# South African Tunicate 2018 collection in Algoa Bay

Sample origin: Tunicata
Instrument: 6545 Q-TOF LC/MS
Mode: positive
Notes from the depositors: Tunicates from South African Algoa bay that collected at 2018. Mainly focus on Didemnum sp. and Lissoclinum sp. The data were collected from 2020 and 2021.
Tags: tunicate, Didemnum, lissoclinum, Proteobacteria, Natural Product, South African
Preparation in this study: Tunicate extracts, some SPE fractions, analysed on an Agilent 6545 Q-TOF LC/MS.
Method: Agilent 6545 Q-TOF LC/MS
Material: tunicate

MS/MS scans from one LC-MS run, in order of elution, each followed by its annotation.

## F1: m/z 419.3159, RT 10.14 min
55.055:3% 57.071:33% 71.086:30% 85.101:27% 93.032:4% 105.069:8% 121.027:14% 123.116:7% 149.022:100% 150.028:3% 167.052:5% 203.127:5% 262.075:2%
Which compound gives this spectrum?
Putatively Diisononyl phthalate (C26H42O4, [M+H]+): CC(C)CCCCCCOC(=O)c1ccccc1C(=O)OCCCCCCC(C)C Regioisomers cannot be ruled out by MS2.
Annotated peaks: 71.086 C5H11+; 85.101 C6H13+; 121.027 C7H5O2+; 149.022 C8H5O3+

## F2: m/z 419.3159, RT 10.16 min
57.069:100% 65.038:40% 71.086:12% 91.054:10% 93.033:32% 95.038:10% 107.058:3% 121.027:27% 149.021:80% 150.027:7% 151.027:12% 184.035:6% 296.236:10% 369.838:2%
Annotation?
Level 2: Diisononyl phthalate | C26H42O4 | [M+H]+ | CC(C)CCCCCCOC(=O)c1ccccc1C(=O)OCCCCCCC(C)C Stereochemistry is not determined.
Annotated peaks: 57.069 C4H9+; 65.038 C5H5+; 71.086 C5H11+; 93.033 C6H5O+

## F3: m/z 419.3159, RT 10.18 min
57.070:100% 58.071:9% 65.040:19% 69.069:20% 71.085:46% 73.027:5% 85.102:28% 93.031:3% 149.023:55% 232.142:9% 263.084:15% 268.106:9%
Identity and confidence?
Diisononyl phthalate, C26H42O4, [M+H]+, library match (level 2). SMILES CC(C)CCCCCCOC(=O)c1ccccc1C(=O)OCCCCCCC(C)C A positional isomer or stereoisomer could give the same spectrum.
Annotated peaks: 57.070 C4H9+; 71.085 C5H11+; 85.102 C6H13+; 149.023 C8H5O3+

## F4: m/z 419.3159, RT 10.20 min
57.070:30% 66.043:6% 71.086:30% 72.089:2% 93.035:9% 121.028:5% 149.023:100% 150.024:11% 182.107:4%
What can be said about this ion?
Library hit: Diisononyl phthalate; C26H42O4; [M+H]+; CC(C)CCCCCCOC(=O)c1ccccc1C(=O)OCCCCCCC(C)C. A positional isomer or stereoisomer could give the same spectrum.
Annotated peaks: 57.070 C4H9+; 71.086 C5H11+; 121.028 C7H5O2+; 149.023 C8H5O3+

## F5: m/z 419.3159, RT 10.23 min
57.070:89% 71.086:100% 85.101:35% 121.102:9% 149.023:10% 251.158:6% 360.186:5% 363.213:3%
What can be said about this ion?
Level 4: C26H42O4 | [M+H]+.
Annotated peaks: 57.070 C4H9+; 71.086 C5H11+; 85.101 C6H13+; 121.102 C9H13+; 149.023 C8H5O3+

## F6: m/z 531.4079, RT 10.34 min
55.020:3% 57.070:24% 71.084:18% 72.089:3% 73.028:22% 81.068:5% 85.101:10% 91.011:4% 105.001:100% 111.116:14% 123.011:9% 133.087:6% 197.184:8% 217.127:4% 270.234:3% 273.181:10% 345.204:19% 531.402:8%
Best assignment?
[M+H]+ of C30H58O5S; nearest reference CCCCCCCCCCCCOC(=O)CCSCCC(=O)OCCCCCCC(O)CCCCC, or a close isomer. Chain, branch and double-bond positions are not determined.
Annotated peaks: 73.028 C3H5O2+; 85.101 C6H13+; 105.001 C3H5O2S+; 111.116 C8H15+; 123.011 C3H7O3S+; 531.402 C30H59O5S+ precursor

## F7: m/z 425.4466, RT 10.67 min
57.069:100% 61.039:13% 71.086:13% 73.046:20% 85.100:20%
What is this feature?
Ion formula C27H57N2O+; adduct and structure open.
Annotated peaks: 57.069 C4H9+; 71.086 C5H11+; 85.100 C6H13+
Chance of each structure for C27H56N2O [M+H]+: 24-methylpentacosylurea, CC(C)CCCCCCCCCCCCCCCCCCCCCCCNC(N)=O: 9%; 1,1-bis(10,10-dimethylundecyl)urea, CC(C)(C)CCCCCCCCCN(CCCCCCCCCC(C)(C)C)C(N)=O: 6%; 1,1-di(tridecyl)urea, CCCCCCCCCCCCCN(CCCCCCCCCCCCC)C(N)=O: 6%; N-[3-(dimethylamino)propyl]docosanamide, CCCCCCCCCCCCCCCCCCCCCC(=O)NCCCN(C)C: 6%; hexacosylurea, CCCCCCCCCCCCCCCCCCCCCCCCCCNC(N)=O: 5%; none of these: 68%

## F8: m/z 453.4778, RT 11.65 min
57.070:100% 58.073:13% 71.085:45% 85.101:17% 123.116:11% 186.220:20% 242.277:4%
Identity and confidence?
Ion formula C29H61N2O+; adduct and structure open.
Annotated peaks: 57.070 C4H9+; 71.085 C5H11+; 85.101 C6H13+; 123.116 C9H15+

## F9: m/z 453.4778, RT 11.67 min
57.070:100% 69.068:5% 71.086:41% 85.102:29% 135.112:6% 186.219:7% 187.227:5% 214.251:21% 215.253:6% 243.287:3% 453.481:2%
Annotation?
Ion formula C29H61N2O+; adduct and structure open.
Annotated peaks: 57.070 C4H9+; 71.086 C5H11+; 85.102 C6H13+; 453.481 C29H61N2O+ precursor

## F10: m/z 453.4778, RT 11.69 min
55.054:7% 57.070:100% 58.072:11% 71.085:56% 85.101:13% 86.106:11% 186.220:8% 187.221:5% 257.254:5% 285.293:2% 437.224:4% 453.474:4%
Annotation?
Likely formula C29H60N2O ([M+H]+, ion C29H61N2O+).
Annotated peaks: 55.054 C4H7+; 57.070 C4H9+; 71.085 C5H11+; 85.101 C6H13+; 453.474 C29H61N2O+ precursor
Chance of each structure for C29H60N2O [M+H]+: 1-dodecyl-3-hexadecylurea, CCCCCCCCCCCCCCCCNC(=O)NCCCCCCCCCCCC: 43%; none of these: 57%

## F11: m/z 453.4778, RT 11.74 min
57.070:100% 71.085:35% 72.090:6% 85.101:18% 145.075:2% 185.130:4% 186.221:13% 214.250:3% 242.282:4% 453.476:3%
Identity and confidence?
Ion formula C29H61N2O+; adduct and structure open.
Annotated peaks: 57.070 C4H9+; 71.085 C5H11+; 85.101 C6H13+; 186.221 C12H28N+; 453.476 C29H61N2O+ precursor

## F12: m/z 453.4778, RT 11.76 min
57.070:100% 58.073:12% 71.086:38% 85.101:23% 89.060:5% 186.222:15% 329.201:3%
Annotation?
Likely formula C29H60N2O ([M+H]+, ion C29H61N2O+).
Annotated peaks: 57.070 C4H9+; 71.086 C5H11+; 85.101 C6H13+; 186.222 C12H28N+
Chance of each structure for C29H60N2O [M+H]+: 1-dodecyl-3-hexadecylurea, CCCCCCCCCCCCCCCCNC(=O)NCCCCCCCCCCCC: 43%; none of these: 57%

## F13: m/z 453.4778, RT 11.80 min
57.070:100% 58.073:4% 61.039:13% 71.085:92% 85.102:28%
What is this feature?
Ion formula C29H61N2O+; adduct and structure open.
Annotated peaks: 57.070 C4H9+; 71.085 C5H11+

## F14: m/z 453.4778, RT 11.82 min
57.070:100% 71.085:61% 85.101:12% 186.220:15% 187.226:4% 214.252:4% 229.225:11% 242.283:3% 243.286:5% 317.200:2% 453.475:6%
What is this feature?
Ion formula C29H61N2O+; adduct and structure open.
Annotated peaks: 57.070 C4H9+; 71.085 C5H11+; 85.101 C6H13+; 214.252 C14H32N+; 453.475 C29H61N2O+ precursor

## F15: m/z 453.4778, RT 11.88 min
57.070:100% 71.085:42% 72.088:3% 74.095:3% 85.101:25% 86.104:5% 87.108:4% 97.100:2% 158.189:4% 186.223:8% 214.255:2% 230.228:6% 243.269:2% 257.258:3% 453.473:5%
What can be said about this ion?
Ion formula C29H61N2O+; adduct and structure open.
Annotated peaks: 57.070 C4H9+; 71.085 C5H11+; 85.101 C6H13+; 453.473 C29H61N2O+ precursor

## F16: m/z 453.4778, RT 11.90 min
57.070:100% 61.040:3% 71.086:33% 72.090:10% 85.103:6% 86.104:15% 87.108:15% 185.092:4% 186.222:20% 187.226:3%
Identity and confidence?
Ion formula C29H61N2O+; adduct and structure open.
Annotated peaks: 57.070 C4H9+; 71.086 C5H11+; 186.222 C12H28N+

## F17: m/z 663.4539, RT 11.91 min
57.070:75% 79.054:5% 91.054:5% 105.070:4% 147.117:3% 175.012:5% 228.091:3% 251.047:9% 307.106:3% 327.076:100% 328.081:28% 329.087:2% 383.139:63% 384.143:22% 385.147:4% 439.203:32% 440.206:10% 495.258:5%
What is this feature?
Likely formula C42H63O4P ([M+H]+, ion C42H64O4P+). Likely class: Organic phosphoric acids and derivatives.
Annotated peaks: 57.070 C4H9+; 79.054 C6H7+; 91.054 C7H7+; 105.070 C8H9+; 251.047 C12H12O4P+; 327.076 C18H16O4P+; 383.139 C22H24O4P+; 439.203 C26H32O4P+
Chance of each structure for C42H63O4P [M+H]+: Tris(2,4-di-tert-butylphenyl)phosphate, CC(C)(C)c1ccc(OP(=O)(Oc2ccc(C(C)(C)C)cc2C(C)(C)C)Oc2ccc(C(C)(C)C)cc2C(C)(C)C)c(C(C)(C)C)c1: 47%; tris[2-(2,4,4-trimethylpentan-2-yl)phenyl] phosphate, CC(C)(C)CC(C)(C)c1ccccc1OP(=O)(Oc1ccccc1C(C)(C)CC(C)(C)C)Oc1ccccc1C(C)(C)CC(C)(C)C: 5%; none of these: 48%

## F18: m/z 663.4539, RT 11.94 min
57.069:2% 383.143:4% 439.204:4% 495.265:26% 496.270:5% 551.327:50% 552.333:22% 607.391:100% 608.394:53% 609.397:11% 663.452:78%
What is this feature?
[M+H]+, C42H63O4P, CC(C)(C)c1ccc(OP(=O)(Oc2ccc(C(C)(C)C)cc2C(C)(C)C)Oc2ccc(C(C)(C)C)cc2C(C)(C)C)c(C(C)(C)C)c1, Tris(2,4-di-tert-butylphenyl)phosphate [level 2] A positional isomer or stereoisomer could give the same spectrum.
Annotated peaks: 439.204 C26H32O4P+; 495.265 C30H40O4P+; 551.327 C34H48O4P+; 607.391 C38H56O4P+ (loss of C4H8); 663.452 C42H64O4P+ precursor

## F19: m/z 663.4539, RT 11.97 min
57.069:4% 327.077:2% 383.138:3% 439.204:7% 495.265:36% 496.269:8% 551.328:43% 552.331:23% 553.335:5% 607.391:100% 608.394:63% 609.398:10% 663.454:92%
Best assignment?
Tris(2,4-di-tert-butylphenyl)phosphate, C42H63O4P, [M+H]+, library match (level 2). SMILES c1cc(C(C)(C)C)cc(C(C)(C)C)c1OP(=O)(Oc1ccc(C(C)(C)C)cc1C(C)(C)C)Oc1ccc(C(C)(C)C)cc1C(C)(C)C A positional isomer or stereoisomer could give the same spectrum.
Annotated peaks: 327.077 C18H16O4P+; 439.204 C26H32O4P+; 495.265 C30H40O4P+; 551.328 C34H48O4P+; 607.391 C38H56O4P+ (loss of C4H8); 663.454 C42H64O4P+ precursor

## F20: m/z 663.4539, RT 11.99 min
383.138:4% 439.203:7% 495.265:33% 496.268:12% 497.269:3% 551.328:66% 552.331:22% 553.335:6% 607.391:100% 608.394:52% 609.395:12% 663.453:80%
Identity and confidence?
Neutral formula C42H63O4P ([M+H]+); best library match Tris(2,4-di-tert-butylphenyl)phosphate, SMILES CC(C)(C)c1ccc(OP(=O)(Oc2ccc(C(C)(C)C)cc2C(C)(C)C)Oc2ccc(C(C)(C)C)cc2C(C)(C)C)c(C(C)(C)C)c1. A positional isomer or stereoisomer could give the same spectrum.
Annotated peaks: 383.138 C22H24O4P+; 439.203 C26H32O4P+; 495.265 C30H40O4P+; 551.328 C34H48O4P+; 607.391 C38H56O4P+ (loss of C4H8); 663.453 C42H64O4P+ precursor

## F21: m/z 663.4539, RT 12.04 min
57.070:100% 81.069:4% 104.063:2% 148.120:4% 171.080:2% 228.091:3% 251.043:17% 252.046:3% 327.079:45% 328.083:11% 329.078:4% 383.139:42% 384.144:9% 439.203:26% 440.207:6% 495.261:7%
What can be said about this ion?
Likely formula C42H63O4P ([M+H]+, ion C42H64O4P+).
Annotated peaks: 57.070 C4H9+; 81.069 C6H9+; 383.139 C22H24O4P+; 439.203 C26H32O4P+
Chance of each structure for C42H63O4P [M+H]+: Tris(2,4-di-tert-butylphenyl)phosphate, CC(C)(C)c1ccc(OP(=O)(Oc2ccc(C(C)(C)C)cc2C(C)(C)C)Oc2ccc(C(C)(C)C)cc2C(C)(C)C)c(C(C)(C)C)c1: 46%; tris[2-(2,4,4-trimethylpentan-2-yl)phenyl] phosphate, CC(C)(C)CC(C)(C)c1ccccc1OP(=O)(Oc1ccccc1C(C)(C)CC(C)(C)C)Oc1ccccc1C(C)(C)CC(C)(C)C: 5%; none of these: 49%

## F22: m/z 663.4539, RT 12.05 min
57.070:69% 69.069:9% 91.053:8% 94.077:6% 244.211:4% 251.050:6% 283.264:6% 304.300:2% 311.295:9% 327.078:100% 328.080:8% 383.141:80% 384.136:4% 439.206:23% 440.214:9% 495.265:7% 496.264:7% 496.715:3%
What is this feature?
Likely formula C42H63O4P ([M+H]+, ion C42H64O4P+). Likely class: Organic phosphoric acids and derivatives.
Annotated peaks: 57.070 C4H9+; 383.141 C22H24O4P+; 495.265 C30H40O4P+
Chance of each structure for C42H63O4P [M+H]+: Tris(2,4-di-tert-butylphenyl)phosphate, CC(C)(C)c1ccc(OP(=O)(Oc2ccc(C(C)(C)C)cc2C(C)(C)C)Oc2ccc(C(C)(C)C)cc2C(C)(C)C)c(C(C)(C)C)c1: 46%; tris[2-(2,4,4-trimethylpentan-2-yl)phenyl] phosphate, CC(C)(C)CC(C)(C)c1ccccc1OP(=O)(Oc1ccccc1C(C)(C)CC(C)(C)C)Oc1ccccc1C(C)(C)CC(C)(C)C: 5%; none of these: 49%

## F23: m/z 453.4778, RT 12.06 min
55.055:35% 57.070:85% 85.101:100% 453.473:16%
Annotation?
Ion formula C29H61N2O+; adduct and structure open.
Annotated peaks: 55.055 C4H7+; 57.070 C4H9+; 85.101 C6H13+; 453.473 C29H61N2O+ precursor

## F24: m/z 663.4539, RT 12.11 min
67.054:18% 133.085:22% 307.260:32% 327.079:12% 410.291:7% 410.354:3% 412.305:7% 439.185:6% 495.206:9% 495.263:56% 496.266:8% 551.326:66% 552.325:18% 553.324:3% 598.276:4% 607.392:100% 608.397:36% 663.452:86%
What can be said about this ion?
Formula C42H63O4P, ion [M+H]+. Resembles Tris(2,4-di-tert-butylphenyl)phosphate (CC(C)(C)c1cc(C(C)(C)C)ccc1OP(=O)(Oc1ccc(C(C)(C)C)cc1C(C)(C)C)Oc1ccc(C(C)(C)C)cc1C(C)(C)C) but not peak for peak; possibly an isomer.
Annotated peaks: 495.263 C30H40O4P+; 551.326 C34H48O4P+; 607.392 C38H56O4P+ (loss of C4H8); 663.452 C42H64O4P+ precursor

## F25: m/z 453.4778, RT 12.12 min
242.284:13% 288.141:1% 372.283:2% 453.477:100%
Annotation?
Ion formula C29H61N2O+; adduct and structure open.
Annotated peaks: 242.284 C16H36N+; 453.477 C29H61N2O+ precursor
Chance of each structure: 3-(decanoylamino)propyl-dimethyl-tetradecylazanium, CCCCCCCCCCCCCC[N+](C)(C)CCCNC(=O)CCCCCCCCC as [M]+: 8%; 3-dodecyl-1,1-dioctylurea, CCCCCCCCCCCCNC(=O)N(CCCCCCCC)CCCCCCCC as [M+H]+: 5%; none of these: 87%

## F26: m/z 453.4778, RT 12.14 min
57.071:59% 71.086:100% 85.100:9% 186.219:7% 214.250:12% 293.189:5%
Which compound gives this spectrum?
Likely formula C29H60N2O ([M+H]+, ion C29H61N2O+).
Annotated peaks: 57.071 C4H9+; 71.086 C5H11+
Chance of each structure for C29H60N2O [M+H]+: 1-dodecyl-3-hexadecylurea, CCCCCCCCCCCCCCCCNC(=O)NCCCCCCCCCCCC: 43%; none of these: 57%

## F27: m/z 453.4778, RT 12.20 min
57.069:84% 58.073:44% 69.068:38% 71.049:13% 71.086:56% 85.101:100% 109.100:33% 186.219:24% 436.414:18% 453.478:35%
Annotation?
Likely formula C29H60N2O ([M+H]+, ion C29H61N2O+).
Annotated peaks: 57.069 C4H9+; 71.049 C4H7O+; 71.086 C5H11+; 85.101 C6H13+; 453.478 C29H61N2O+ precursor
Chance of each structure for C29H60N2O [M+H]+: 1-dodecyl-3-hexadecylurea, CCCCCCCCCCCCCCCCNC(=O)NCCCCCCCCCCCC: 43%; none of these: 57%

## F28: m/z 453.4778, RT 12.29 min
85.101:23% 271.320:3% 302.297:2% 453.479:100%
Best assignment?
Ion formula C29H61N2O+; adduct and structure open.
Annotated peaks: 85.101 C6H13+; 453.479 C29H61N2O+ precursor
Chance of each structure: octacosylurea, CCCCCCCCCCCCCCCCCCCCCCCCCCCCNC(N)=O as [M+H]+: 26%; 26-methylheptacosylurea, CC(C)CCCCCCCCCCCCCCCCCCCCCCCCCNC(N)=O as [M+H]+: 21%; 3-(docosanoylamino)propyl-ethyl-dimethylazanium, CCCCCCCCCCCCCCCCCCCCCC(=O)NCCC[N+](C)(C)CC as [M]+: 3%; none of these: 50%

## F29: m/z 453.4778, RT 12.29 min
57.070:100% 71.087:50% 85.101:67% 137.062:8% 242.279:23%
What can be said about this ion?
Ion formula C29H61N2O+; adduct and structure open.
Annotated peaks: 57.070 C4H9+; 85.101 C6H13+
